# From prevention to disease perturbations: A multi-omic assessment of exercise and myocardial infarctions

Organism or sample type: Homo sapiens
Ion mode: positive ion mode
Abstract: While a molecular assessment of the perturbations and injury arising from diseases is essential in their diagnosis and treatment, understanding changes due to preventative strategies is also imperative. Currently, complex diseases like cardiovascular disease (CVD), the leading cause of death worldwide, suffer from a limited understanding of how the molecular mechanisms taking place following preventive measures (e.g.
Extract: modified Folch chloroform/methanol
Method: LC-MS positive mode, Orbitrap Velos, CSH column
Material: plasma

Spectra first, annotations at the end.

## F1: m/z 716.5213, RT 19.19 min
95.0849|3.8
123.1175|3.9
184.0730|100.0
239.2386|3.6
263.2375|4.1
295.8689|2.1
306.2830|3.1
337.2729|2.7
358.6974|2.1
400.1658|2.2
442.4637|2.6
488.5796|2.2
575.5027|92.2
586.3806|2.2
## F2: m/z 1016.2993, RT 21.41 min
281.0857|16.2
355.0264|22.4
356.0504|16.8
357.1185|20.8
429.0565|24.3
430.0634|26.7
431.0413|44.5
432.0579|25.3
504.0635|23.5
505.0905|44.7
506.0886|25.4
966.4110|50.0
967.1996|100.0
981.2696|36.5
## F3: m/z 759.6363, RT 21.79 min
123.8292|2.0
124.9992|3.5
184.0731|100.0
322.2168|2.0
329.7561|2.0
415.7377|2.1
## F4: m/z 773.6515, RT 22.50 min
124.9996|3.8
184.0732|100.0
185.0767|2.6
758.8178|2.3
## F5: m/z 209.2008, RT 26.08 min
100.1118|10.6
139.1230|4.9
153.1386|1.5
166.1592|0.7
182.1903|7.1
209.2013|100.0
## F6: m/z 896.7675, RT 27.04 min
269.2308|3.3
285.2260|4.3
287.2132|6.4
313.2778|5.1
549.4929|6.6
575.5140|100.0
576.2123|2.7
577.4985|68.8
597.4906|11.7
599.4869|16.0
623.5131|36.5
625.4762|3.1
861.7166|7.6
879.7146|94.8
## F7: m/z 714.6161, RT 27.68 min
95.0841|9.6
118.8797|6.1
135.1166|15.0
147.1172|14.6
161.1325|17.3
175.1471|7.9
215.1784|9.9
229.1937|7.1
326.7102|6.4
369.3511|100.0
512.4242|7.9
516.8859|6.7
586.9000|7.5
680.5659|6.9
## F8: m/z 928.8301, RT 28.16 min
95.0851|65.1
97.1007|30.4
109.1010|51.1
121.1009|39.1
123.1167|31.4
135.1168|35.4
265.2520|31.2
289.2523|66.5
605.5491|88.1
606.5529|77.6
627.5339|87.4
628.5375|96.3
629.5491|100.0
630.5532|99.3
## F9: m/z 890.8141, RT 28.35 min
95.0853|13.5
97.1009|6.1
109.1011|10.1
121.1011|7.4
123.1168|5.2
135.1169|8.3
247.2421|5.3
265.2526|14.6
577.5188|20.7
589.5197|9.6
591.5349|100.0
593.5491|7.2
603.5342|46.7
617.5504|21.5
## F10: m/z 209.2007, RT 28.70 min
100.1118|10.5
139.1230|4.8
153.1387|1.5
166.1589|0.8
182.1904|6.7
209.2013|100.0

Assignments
F1 (716.5213): Ion formula C39H75NO8P+; adduct and structure open. Likely class: Glycerophospholipids. Estimated probability 1.00.
Fragment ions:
- 575.5027: C37H67O4+
- 263.2375: C18H31O+
- 184.0730: C5H15NO4P+
F2 (1016.2993): Not annotated.
F3 (759.6363): sphingomyelin; SM 38:1;O2; C43H87N2O6P; [M+H]+. Sum composition; the individual chains are not resolved.
Fragment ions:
- 184.0731: C5H15NO4P+
F4 (773.6515): [M+H]+ of SM 39:1;O2, C44H89N2O6P. Estimated probability 0.92.
Fragment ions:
- 184.0732: C5H15NO4P+
F5 (209.2008): Likely formula C13H24N2 ([M+H]+, ion C13H25N2+).
Fragment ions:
- 209.2013: precursor
- 182.1903: C12H24N+ loss of HCN
- 166.1592: C11H20N+ loss of C2H5N
- 153.1386: C9H17N2+ loss of C4H8
- 139.1230: C8H15N2+ loss of C5H10
- 100.1118: C6H14N+
F6 (896.7675): Ion formula C57H102NO6+; adduct and structure open. Likely class: Glycerolipids.
Fragment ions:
- 623.5131: C37H69NO6+•
- 577.4985: C40H65O2+
F7 (714.6161): Fragments are those of a cholesteryl ester. Mass fits CE 22:6, C49H76O2, as [M+NH4]+.
Fragment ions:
- 512.4242: C37H54N+
- 369.3511: C27H45+
- 215.1784: C16H23+
- 175.1471: C13H19+
- 161.1325: C12H17+
- 147.1172: C11H15+
- 135.1166: C10H15+
F8 (928.8301): triacylglycerol; TG 56:4; C59H106O6; [M+NH4]+.
Fragment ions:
- 629.5491: C41H73O4+
- 627.5339: C41H71O4+
- 605.5491: C39H73O4+
- 289.2523: C20H33O+
- 265.2520: C18H33O+
- 135.1168: C10H15+
- 123.1167: C9H15+
- 121.1009: C9H13+
- 109.1010: C8H13+
- 97.1007: C7H13+
- 95.0851: C7H11+
F9 (890.8141): triacylglycerol; TG 53:2; C56H104O6; [M+NH4]+. Sum composition; the individual chains are not resolved.
Fragment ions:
- 617.5504: C40H73O4+
- 603.5342: C39H71O4+
- 593.5491: C38H73O4+
- 591.5349: C38H71O4+
- 589.5197: C38H69O4+
- 577.5188: C37H69O4+
- 265.2526: C18H33O+
- 247.2421: C18H31+
- 135.1169: C10H15+
- 123.1168: C9H15+
- 121.1011: C9H13+
- 109.1011: C8H13+
- 97.1009: C7H13+
- 95.0853: C7H11+
F10 (209.2007): Likely formula C13H24N2 ([M+H]+, ion C13H25N2+).
Fragment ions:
- 209.2013: precursor
- 182.1904: C12H24N+ loss of HCN
- 166.1589: C11H20N+ loss of C2H5N
- 153.1387: C9H17N2+ loss of C4H8
- 139.1230: C8H15N2+ loss of C5H10
- 100.1118: C6H14N+
